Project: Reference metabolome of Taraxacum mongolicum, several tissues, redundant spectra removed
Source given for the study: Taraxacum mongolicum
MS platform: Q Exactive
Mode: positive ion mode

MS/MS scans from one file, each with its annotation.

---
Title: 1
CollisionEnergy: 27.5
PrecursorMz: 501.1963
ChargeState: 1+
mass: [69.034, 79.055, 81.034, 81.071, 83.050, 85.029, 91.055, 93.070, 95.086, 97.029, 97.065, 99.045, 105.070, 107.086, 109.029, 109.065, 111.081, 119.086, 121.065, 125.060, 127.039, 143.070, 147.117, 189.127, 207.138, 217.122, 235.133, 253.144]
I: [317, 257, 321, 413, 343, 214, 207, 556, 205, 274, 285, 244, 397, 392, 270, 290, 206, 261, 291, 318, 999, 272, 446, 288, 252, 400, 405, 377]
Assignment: Tentative composition C23H33O12+. (p = 0.90).
Peaks: 253.144: C14H21O4+; 235.133: C14H19O3+; 217.122: C14H17O2+; 207.138: C13H19O2+; 189.127: C13H17O+; 147.117: C11H15+; 143.070: C7H11O3+; 127.039: C6H7O3+; 125.060: C7H9O2+; 121.065: C8H9O+; 119.086: C9H11+; 111.081: C7H11O+; 109.065: C7H9O+; 109.029: C6H5O2+; 107.086: C8H11+; 105.070: C8H9+; 99.045: C5H7O2+; 97.065: C6H9O+; 97.029: C5H5O2+; 95.086: C7H11+; 93.070: C7H9+; 91.055: C7H7+; 85.029: C4H5O2+; 83.050: C5H7O+; 81.071: C6H9+; 81.034: C5H5O+; 79.055: C6H7+; 69.034: C4H5O+

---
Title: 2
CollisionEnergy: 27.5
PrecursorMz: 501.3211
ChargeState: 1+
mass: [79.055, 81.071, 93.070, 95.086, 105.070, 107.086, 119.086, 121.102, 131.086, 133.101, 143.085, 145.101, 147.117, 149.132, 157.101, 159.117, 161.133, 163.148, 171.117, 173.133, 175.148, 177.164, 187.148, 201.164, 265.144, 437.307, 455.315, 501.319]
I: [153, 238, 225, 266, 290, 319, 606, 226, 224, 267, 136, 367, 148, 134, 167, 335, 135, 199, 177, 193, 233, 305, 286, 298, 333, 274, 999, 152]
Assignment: C30H45O6+; most likely C30H44O6 as [M+H]+. No structure assigned. (p = 0.81).
Peaks: 501.319: precursor; 455.315: C29H43O4+; 437.307: C29H41O3+; 265.144: C15H21O4+; 201.164: C15H21+; 187.148: C14H19+; 177.164: C13H21+; 175.148: C13H19+; 173.133: C13H17+; 171.117: C13H15+; 163.148: C12H19+; 161.133: C12H17+; 159.117: C12H15+; 157.101: C12H13+; 149.132: C11H17+; 147.117: C11H15+; 145.101: C11H13+; 143.085: C11H11+; 133.101: C10H13+; 131.086: C10H11+; 121.102: C9H13+; 119.086: C9H11+; 107.086: C8H11+; 105.070: C8H9+; 95.086: C7H11+; 93.070: C7H9+; 81.071: C6H9+; 79.055: C6H7+

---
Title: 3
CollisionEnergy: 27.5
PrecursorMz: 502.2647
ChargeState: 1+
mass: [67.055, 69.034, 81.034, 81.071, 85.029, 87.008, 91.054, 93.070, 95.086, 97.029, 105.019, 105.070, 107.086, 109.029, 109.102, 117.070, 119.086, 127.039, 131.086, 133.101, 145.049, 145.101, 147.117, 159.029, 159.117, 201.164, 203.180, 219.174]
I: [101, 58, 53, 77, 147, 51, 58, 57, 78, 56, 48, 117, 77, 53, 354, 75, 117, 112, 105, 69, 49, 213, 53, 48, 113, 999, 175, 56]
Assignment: C24H40NO10+; most likely C24H36O10 as [M+NH4]+. No structure assigned. Likely class: Prenol lipids. (p = 0.96).
Peaks: 219.174: C15H23O+; 203.180: C15H23+; 201.164: C15H21+; 159.117: C12H15+; 159.029: C6H7O5+; 147.117: C11H15+; 145.101: C11H13+; 145.049: C6H9O4+; 133.101: C10H13+; 131.086: C10H11+; 127.039: C6H7O3+; 119.086: C9H11+; 117.070: C9H9+; 109.102: C8H13+; 109.029: C6H5O2+; 107.086: C8H11+; 105.070: C8H9+; 105.019: C3H5O4+; 97.029: C5H5O2+; 95.086: C7H11+; 93.070: C7H9+; 91.054: C7H7+; 87.008: C3H3O3+; 85.029: C4H5O2+; 81.071: C6H9+; 81.034: C5H5O+; 69.034: C4H5O+; 67.055: C5H7+

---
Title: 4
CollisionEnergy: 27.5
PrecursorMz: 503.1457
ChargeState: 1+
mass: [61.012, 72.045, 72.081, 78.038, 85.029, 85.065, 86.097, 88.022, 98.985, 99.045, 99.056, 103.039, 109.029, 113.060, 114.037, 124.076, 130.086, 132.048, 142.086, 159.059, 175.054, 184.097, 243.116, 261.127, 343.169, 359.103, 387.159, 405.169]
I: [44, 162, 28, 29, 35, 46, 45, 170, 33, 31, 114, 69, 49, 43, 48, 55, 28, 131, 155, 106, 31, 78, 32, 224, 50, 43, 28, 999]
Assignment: C17H32N2O11PS+; most likely C17H31N2O11PS as [M+H]+. No structure assigned. Likely class: Carboxylic acids and derivatives. (p = 0.95).
Peaks: 405.169: C17H29N2O7S+; 343.169: C16H27N2O4S+; 261.127: C11H21N2O3S+; 184.097: C9H14NO3+; 159.059: C6H11N2OS+; 142.086: C7H12NO2+; 132.048: C5H10NOS+; 124.076: C7H10NO+; 114.037: C5H8NS+; 113.060: C6H9O2+; 109.029: C6H5O2+; 103.039: C4H7O3+; 99.056: C4H7N2O+; 88.022: C3H6NS+; 86.097: C5H12N+; 85.065: C5H9O+; 72.045: C3H6NO+; 61.012: C2H5S+

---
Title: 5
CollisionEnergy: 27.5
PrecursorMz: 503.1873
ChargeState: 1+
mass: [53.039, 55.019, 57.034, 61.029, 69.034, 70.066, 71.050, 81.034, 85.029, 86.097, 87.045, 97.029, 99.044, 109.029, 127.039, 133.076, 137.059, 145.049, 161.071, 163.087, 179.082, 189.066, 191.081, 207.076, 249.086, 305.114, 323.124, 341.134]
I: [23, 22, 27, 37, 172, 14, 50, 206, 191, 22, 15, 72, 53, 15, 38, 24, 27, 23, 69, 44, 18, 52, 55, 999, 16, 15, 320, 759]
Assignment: C21H31N2O12+; most likely C21H30N2O12 as [M+H]+. No structure assigned. (p = 0.92).
Peaks: 341.134: C15H21N2O7+; 323.124: C15H19N2O6+; 207.076: C10H11N2O3+; 191.081: C10H11N2O2+; 189.066: C10H9N2O2+; 163.087: C9H11N2O+; 161.071: C9H9N2O+; 99.044: C5H7O2+; 97.029: C5H5O2+; 85.029: C4H5O2+; 81.034: C5H5O+; 71.050: C4H7O+; 69.034: C4H5O+

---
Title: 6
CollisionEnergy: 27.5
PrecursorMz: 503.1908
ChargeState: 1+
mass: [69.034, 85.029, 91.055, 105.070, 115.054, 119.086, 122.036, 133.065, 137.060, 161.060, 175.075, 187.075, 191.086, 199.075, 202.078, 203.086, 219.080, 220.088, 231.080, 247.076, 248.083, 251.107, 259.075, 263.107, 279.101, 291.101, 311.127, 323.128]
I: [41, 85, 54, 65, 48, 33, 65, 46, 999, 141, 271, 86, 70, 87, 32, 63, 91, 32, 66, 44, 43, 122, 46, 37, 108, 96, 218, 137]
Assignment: [M+H-H2O]+ of Dehydrodiconiferyl alcohol 4-O-beta-D-glucopyranoside (C26H32O11); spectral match. COc1cc(C2Oc3c(OC)cc(C=CCO)cc3C2CO)ccc1OC1OC(CO)C(O)C(O)C1O No standard was run, so an isomer is possible. Class: Phenylpropanoids and polyketides / 2-arylbenzofuran flavonoids.
Peaks: 323.128: C20H19O4+; 291.101: C19H15O3+; 279.101: C18H15O3+; 263.107: C18H15O2+; 251.107: C17H15O2+; 247.076: C17H11O2+; 231.080: C17H11O+; 219.080: C16H11O+; 203.086: C16H11+; 199.075: C13H11O2+; 191.086: C15H11+; 187.075: C12H11O2+; 175.075: C11H11O2+; 161.060: C10H9O2+; 137.060: C8H9O2+; 133.065: C9H9O+; 105.070: C8H9+; 85.029: C4H5O2+

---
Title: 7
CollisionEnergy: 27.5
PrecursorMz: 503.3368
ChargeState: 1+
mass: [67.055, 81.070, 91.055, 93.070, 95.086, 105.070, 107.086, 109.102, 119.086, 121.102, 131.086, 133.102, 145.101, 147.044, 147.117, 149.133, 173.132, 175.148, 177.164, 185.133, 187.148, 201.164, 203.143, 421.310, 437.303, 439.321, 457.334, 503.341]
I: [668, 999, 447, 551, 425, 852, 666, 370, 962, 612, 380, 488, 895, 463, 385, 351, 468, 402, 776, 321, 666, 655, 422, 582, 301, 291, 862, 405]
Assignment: The ion is C30H47O6+. (p = 1.00).
Peaks: 503.341: precursor; 439.321: C29H43O3+; 421.310: C29H41O2+; 203.143: C14H19O+; 201.164: C15H21+; 187.148: C14H19+; 185.133: C14H17+; 177.164: C13H21+; 175.148: C13H19+; 173.132: C13H17+; 149.133: C11H17+; 147.117: C11H15+; 147.044: C9H7O2+; 145.101: C11H13+; 133.102: C10H13+; 131.086: C10H11+; 121.102: C9H13+; 119.086: C9H11+; 109.102: C8H13+; 107.086: C8H11+; 105.070: C8H9+; 95.086: C7H11+; 93.070: C7H9+; 91.055: C7H7+; 81.070: C6H9+; 67.055: C5H7+

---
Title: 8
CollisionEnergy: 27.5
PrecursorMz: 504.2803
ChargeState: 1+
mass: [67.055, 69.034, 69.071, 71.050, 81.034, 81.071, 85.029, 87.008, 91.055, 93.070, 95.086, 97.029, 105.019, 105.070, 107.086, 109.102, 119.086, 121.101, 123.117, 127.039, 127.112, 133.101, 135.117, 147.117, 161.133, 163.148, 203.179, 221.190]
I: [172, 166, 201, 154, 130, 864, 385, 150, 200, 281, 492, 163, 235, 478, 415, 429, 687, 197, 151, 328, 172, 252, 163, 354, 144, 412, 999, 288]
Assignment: C24H42NO10+; most likely C24H38O10 as [M+NH4]+. No structure assigned. Likely class: Prenol lipids. (p = 0.97).
Peaks: 221.190: C15H25O+; 203.179: C15H23+; 163.148: C12H19+; 161.133: C12H17+; 147.117: C11H15+; 135.117: C10H15+; 133.101: C10H13+; 127.112: C8H15O+; 127.039: C6H7O3+; 123.117: C9H15+; 121.101: C9H13+; 119.086: C9H11+; 109.102: C8H13+; 107.086: C8H11+; 105.070: C8H9+; 105.019: C3H5O4+; 97.029: C5H5O2+; 95.086: C7H11+; 93.070: C7H9+; 91.055: C7H7+; 87.008: C3H3O3+; 85.029: C4H5O2+; 81.071: C6H9+; 81.034: C5H5O+; 71.050: C4H7O+; 69.071: C5H9+; 69.034: C4H5O+; 67.055: C5H7+

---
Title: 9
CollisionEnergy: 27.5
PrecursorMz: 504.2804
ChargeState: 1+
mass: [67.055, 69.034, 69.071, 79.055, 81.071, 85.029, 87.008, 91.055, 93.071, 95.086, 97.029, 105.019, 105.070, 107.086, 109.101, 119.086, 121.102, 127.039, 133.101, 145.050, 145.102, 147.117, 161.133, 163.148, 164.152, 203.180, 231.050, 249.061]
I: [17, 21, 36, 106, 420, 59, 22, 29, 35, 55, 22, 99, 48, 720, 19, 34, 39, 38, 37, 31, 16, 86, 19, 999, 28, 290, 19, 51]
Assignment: C24H42NO10+; most likely C24H38O10 as [M+NH4]+. No structure assigned. Likely class: Prenol lipids. (p = 0.94).
Peaks: 249.061: C9H13O8+; 203.180: C15H23+; 163.148: C12H19+; 147.117: C11H15+; 107.086: C8H11+; 105.070: C8H9+; 105.019: C3H5O4+; 95.086: C7H11+; 85.029: C4H5O2+; 81.071: C6H9+; 79.055: C6H7+

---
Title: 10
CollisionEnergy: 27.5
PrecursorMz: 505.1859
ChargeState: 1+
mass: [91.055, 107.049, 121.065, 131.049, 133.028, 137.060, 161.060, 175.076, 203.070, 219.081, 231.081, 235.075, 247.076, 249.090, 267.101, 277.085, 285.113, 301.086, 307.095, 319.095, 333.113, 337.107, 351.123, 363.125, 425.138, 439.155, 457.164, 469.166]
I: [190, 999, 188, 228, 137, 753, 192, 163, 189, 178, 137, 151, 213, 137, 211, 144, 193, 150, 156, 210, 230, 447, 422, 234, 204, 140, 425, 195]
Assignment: The ion is C29H29O8+. (p = 0.91).
Peaks: 469.166: C29H25O6+; 457.164: C28H25O6+; 439.155: C28H23O5+; 351.123: C21H19O5+; 337.107: C20H17O5+; 333.113: C21H17O4+; 301.086: C20H13O3+; 285.113: C17H17O4+; 247.076: C17H11O2+; 235.075: C16H11O2+; 231.081: C17H11O+; 219.081: C16H11O+; 203.070: C12H11O3+; 175.076: C11H11O2+; 161.060: C10H9O2+; 137.060: C8H9O2+; 133.028: C8H5O2+; 131.049: C9H7O+; 121.065: C8H9O+; 107.049: C7H7O+; 91.055: C7H7+

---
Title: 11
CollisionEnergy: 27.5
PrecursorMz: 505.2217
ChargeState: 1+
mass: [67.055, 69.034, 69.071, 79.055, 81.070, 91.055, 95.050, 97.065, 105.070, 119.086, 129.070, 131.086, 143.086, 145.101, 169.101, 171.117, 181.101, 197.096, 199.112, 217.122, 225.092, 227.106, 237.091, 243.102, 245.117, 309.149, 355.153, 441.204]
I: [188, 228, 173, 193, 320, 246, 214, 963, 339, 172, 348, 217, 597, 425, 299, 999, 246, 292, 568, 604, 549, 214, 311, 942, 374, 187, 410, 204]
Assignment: Tentative composition C30H33O7+. (p = 0.87).
Peaks: 309.149: C20H21O3+; 245.117: C15H17O3+; 243.102: C15H15O3+; 237.091: C16H13O2+; 227.106: C15H15O2+; 225.092: C15H13O2+; 217.122: C14H17O2+; 199.112: C14H15O+; 197.096: C14H13O+; 181.101: C14H13+; 171.117: C13H15+; 169.101: C13H13+; 145.101: C11H13+; 143.086: C11H11+; 131.086: C10H11+; 129.070: C10H9+; 119.086: C9H11+; 105.070: C8H9+; 97.065: C6H9O+; 95.050: C6H7O+; 91.055: C7H7+; 81.070: C6H9+; 79.055: C6H7+; 69.071: C5H9+; 69.034: C4H5O+; 67.055: C5H7+

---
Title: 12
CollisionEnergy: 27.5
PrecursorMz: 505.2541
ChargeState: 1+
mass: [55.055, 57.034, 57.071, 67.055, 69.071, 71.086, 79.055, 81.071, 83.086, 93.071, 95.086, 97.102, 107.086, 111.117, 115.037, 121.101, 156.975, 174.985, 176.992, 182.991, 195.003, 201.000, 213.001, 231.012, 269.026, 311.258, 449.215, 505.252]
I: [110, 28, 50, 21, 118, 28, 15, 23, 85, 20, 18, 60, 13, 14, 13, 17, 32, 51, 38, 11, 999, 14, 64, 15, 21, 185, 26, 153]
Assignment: C22H43NaO9P+; most likely C22H43O9P as [M+Na]+. No structure assigned. Likely class: Glycerophospholipids. (p = 0.95).
Peaks: 505.252: precursor; 311.258: C19H35O3+; 195.003: C3H9NaO6P+; 97.102: C7H13+; 83.086: C6H11+; 69.071: C5H9+; 57.071: C4H9+; 55.055: C4H7+

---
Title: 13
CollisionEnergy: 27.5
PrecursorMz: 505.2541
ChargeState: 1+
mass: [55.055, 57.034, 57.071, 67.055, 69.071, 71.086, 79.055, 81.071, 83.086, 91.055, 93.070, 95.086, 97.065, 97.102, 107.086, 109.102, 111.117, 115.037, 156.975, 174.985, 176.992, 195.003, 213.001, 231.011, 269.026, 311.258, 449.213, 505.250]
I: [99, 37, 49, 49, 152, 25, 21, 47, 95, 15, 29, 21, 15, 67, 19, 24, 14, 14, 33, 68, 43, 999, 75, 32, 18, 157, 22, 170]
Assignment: C22H43NaO9P+; most likely C22H43O9P as [M+Na]+. No structure assigned. (p = 0.95).
Peaks: 505.250: precursor; 311.258: C19H35O3+; 195.003: C3H9NaO6P+; 176.992: C3H7NaO5P+; 97.102: C7H13+; 83.086: C6H11+; 81.071: C6H9+; 69.071: C5H9+; 67.055: C5H7+; 57.071: C4H9+; 55.055: C4H7+

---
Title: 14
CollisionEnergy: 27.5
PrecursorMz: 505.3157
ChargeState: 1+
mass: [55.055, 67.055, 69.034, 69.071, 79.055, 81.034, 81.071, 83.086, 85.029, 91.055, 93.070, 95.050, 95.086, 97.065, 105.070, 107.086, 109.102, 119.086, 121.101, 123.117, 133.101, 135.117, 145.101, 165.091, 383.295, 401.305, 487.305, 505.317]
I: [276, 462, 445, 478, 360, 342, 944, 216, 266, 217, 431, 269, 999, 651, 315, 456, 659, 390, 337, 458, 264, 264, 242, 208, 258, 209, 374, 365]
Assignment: The ion is C29H45O7+. (p = 0.98).
Peaks: 505.317: precursor; 487.305: C29H43O6+; 401.305: C26H41O3+; 383.295: C26H39O2+; 165.091: C10H13O2+; 145.101: C11H13+; 135.117: C10H15+; 133.101: C10H13+; 123.117: C9H15+; 121.101: C9H13+; 119.086: C9H11+; 109.102: C8H13+; 107.086: C8H11+; 105.070: C8H9+; 97.065: C6H9O+; 95.086: C7H11+; 95.050: C6H7O+; 93.070: C7H9+; 91.055: C7H7+; 85.029: C4H5O2+; 83.086: C6H11+; 81.071: C6H9+; 81.034: C5H5O+; 79.055: C6H7+; 69.071: C5H9+; 69.034: C4H5O+; 67.055: C5H7+; 55.055: C4H7+

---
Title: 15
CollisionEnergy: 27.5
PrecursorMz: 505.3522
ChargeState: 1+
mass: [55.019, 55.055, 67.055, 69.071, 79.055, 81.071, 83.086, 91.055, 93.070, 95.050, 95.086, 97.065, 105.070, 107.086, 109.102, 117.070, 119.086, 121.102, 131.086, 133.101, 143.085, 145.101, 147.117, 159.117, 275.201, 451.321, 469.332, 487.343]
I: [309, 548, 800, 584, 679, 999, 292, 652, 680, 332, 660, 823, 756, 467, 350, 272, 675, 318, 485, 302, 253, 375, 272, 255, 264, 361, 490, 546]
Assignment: The ion is C30H49O6+. (p = 1.00).
Peaks: 487.343: C30H47O5+; 469.332: C30H45O4+; 451.321: C30H43O3+; 275.201: C18H27O2+; 159.117: C12H15+; 147.117: C11H15+; 145.101: C11H13+; 143.085: C11H11+; 133.101: C10H13+; 131.086: C10H11+; 121.102: C9H13+; 119.086: C9H11+; 117.070: C9H9+; 109.102: C8H13+; 107.086: C8H11+; 105.070: C8H9+; 97.065: C6H9O+; 95.086: C7H11+; 95.050: C6H7O+; 93.070: C7H9+; 91.055: C7H7+; 83.086: C6H11+; 81.071: C6H9+; 79.055: C6H7+; 69.071: C5H9+; 67.055: C5H7+; 55.055: C4H7+; 55.019: C3H3O+

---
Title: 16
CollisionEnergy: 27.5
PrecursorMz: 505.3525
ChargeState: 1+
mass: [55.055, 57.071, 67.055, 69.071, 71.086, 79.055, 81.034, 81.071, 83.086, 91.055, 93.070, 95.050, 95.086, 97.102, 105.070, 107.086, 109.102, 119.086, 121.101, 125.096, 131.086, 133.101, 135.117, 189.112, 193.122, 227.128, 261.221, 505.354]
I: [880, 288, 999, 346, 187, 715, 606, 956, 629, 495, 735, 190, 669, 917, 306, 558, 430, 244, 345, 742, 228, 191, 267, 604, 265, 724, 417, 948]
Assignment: The ion is C30H49O6+. (p = 0.99).
Peaks: 505.354: precursor; 261.221: C18H29O+; 227.128: C12H19O4+; 193.122: C12H17O2+; 189.112: C9H17O4+; 135.117: C10H15+; 133.101: C10H13+; 131.086: C10H11+; 125.096: C8H13O+; 121.101: C9H13+; 119.086: C9H11+; 109.102: C8H13+; 107.086: C8H11+; 105.070: C8H9+; 97.102: C7H13+; 95.086: C7H11+; 95.050: C6H7O+; 93.070: C7H9+; 91.055: C7H7+; 83.086: C6H11+; 81.071: C6H9+; 81.034: C5H5O+; 79.055: C6H7+; 71.086: C5H11+; 69.071: C5H9+; 67.055: C5H7+; 57.071: C4H9+; 55.055: C4H7+

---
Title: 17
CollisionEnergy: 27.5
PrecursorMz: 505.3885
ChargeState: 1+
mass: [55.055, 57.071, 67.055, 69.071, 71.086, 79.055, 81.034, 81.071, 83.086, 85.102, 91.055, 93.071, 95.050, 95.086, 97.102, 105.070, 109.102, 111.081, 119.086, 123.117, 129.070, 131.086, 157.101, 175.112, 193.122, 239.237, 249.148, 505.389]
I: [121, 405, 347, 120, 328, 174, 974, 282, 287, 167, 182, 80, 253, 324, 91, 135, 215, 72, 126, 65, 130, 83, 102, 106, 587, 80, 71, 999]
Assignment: The ion is C31H53O5+. (p = 0.97).
Peaks: 505.389: precursor; 249.148: C15H21O3+; 239.237: C16H31O+; 193.122: C12H17O2+; 175.112: C12H15O+; 157.101: C12H13+; 131.086: C10H11+; 129.070: C10H9+; 123.117: C9H15+; 119.086: C9H11+; 111.081: C7H11O+; 109.102: C8H13+; 105.070: C8H9+; 97.102: C7H13+; 95.086: C7H11+; 95.050: C6H7O+; 93.071: C7H9+; 91.055: C7H7+; 85.102: C6H13+; 83.086: C6H11+; 81.071: C6H9+; 81.034: C5H5O+; 79.055: C6H7+; 71.086: C5H11+; 69.071: C5H9+; 67.055: C5H7+; 57.071: C4H9+; 55.055: C4H7+

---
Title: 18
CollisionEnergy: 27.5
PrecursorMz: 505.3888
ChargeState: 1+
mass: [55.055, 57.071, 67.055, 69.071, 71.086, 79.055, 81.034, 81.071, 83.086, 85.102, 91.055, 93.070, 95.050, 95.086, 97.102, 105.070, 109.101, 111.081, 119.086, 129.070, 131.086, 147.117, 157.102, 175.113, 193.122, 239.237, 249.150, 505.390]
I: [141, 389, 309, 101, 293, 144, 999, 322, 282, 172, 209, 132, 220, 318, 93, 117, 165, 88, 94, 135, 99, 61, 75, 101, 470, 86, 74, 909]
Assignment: The ion is C31H53O5+. (p = 0.97).
Peaks: 505.390: precursor; 249.150: C15H21O3+; 239.237: C16H31O+; 193.122: C12H17O2+; 175.113: C12H15O+; 157.102: C12H13+; 147.117: C11H15+; 131.086: C10H11+; 129.070: C10H9+; 119.086: C9H11+; 111.081: C7H11O+; 109.101: C8H13+; 105.070: C8H9+; 97.102: C7H13+; 95.086: C7H11+; 95.050: C6H7O+; 93.070: C7H9+; 91.055: C7H7+; 85.102: C6H13+; 83.086: C6H11+; 81.071: C6H9+; 81.034: C5H5O+; 79.055: C6H7+; 71.086: C5H11+; 69.071: C5H9+; 67.055: C5H7+; 57.071: C4H9+; 55.055: C4H7+

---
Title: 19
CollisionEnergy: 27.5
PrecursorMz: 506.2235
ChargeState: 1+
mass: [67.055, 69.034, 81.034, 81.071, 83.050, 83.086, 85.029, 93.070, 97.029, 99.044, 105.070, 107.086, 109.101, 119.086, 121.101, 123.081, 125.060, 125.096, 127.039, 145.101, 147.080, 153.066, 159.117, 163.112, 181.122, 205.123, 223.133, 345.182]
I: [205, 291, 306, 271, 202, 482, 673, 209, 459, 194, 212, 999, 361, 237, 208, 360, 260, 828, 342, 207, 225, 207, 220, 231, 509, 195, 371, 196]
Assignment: C22H36NO12+; most likely C22H32O12 as [M+NH4]+. No structure assigned. (p = 0.99).
Peaks: 223.133: C13H19O3+; 205.123: C13H17O2+; 181.122: C11H17O2+; 163.112: C11H15O+; 159.117: C12H15+; 147.080: C10H11O+; 145.101: C11H13+; 127.039: C6H7O3+; 125.096: C8H13O+; 125.060: C7H9O2+; 123.081: C8H11O+; 121.101: C9H13+; 119.086: C9H11+; 109.101: C8H13+; 107.086: C8H11+; 105.070: C8H9+; 99.044: C5H7O2+; 97.029: C5H5O2+; 93.070: C7H9+; 85.029: C4H5O2+; 83.086: C6H11+; 83.050: C5H7O+; 81.071: C6H9+; 81.034: C5H5O+; 69.034: C4H5O+; 67.055: C5H7+

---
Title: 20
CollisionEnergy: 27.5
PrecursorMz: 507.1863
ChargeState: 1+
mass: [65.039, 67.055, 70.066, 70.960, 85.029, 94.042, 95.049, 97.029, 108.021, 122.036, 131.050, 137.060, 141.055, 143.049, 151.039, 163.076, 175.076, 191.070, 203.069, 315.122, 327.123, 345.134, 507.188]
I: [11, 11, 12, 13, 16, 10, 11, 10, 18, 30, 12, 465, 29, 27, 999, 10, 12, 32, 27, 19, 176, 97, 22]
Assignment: The ion is C25H31O11+. (p = 1.00).
Peaks: 507.188: precursor; 345.134: C19H21O6+; 327.123: C19H19O5+; 151.039: C8H7O3+; 137.060: C8H9O2+

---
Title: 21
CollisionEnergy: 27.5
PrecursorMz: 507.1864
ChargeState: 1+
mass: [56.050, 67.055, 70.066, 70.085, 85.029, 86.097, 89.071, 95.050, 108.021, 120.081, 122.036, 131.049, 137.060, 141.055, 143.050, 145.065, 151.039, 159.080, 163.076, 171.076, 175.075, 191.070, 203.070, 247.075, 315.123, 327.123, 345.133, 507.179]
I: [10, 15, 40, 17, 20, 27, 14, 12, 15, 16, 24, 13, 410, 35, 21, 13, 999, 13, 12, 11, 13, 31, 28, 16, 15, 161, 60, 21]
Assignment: The ion is C25H31O11+. (p = 1.00).
Peaks: 345.133: C19H21O6+; 327.123: C19H19O5+; 151.039: C8H7O3+; 137.060: C8H9O2+

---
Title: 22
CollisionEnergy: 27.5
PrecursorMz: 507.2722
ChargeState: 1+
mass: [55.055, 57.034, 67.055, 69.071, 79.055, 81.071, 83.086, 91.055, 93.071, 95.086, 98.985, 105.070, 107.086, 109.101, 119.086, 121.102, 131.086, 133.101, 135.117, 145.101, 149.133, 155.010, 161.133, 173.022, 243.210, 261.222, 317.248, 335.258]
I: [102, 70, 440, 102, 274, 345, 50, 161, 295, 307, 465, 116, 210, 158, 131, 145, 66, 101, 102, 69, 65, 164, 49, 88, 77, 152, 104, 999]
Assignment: Lipid LPG 18:3 (C24H43O9P, [M+H]+); chains and positions are not fixed. (p = 0.90).
Peaks: 335.258: C21H35O3+; 317.248: C21H33O2+; 261.222: C18H29O+; 173.022: C3H10O6P+; 161.133: C12H17+; 155.010: C3H8O5P+; 149.133: C11H17+; 145.101: C11H13+; 135.117: C10H15+; 133.101: C10H13+; 131.086: C10H11+; 121.102: C9H13+; 119.086: C9H11+; 109.101: C8H13+; 107.086: C8H11+; 105.070: C8H9+; 98.985: H4O4P+; 95.086: C7H11+; 93.071: C7H9+; 91.055: C7H7+; 83.086: C6H11+; 81.071: C6H9+; 79.055: C6H7+; 69.071: C5H9+; 67.055: C5H7+; 57.034: C3H5O+; 55.055: C4H7+
